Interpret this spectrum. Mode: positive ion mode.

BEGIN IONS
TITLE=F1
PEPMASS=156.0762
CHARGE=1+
83.058 6
87.007 2
110.007 2
110.070 41 C5H8N3+
111.070 4
120.024 3
126.022 2
128.015 3
129.033 3
130.991 2
145.034 2
148.066 2
151.047 2
156.077 100 C6H10N3O2+ precursor
END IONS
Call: C6H10N3O2+; most likely C6H9N3O2 as [M+H]+. No structure assigned. tR 0.2 min.
Chance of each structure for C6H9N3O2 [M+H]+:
- histidine, NC(Cc1c[nH]cn1)C(=O)O, p=11%
- 2-amino-1,3-diazabicyclo[3.2.0]hept-2-ene-7-carboxylic acid, NC1=NCC2CC(C(=O)O)N12, p=4%
- not listed, p=85%

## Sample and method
Source: Homo sapiens
Mass spectrometer: maXis
Material: feces
Clinical group: healthy
Project: DrugMetabolism
Keywords: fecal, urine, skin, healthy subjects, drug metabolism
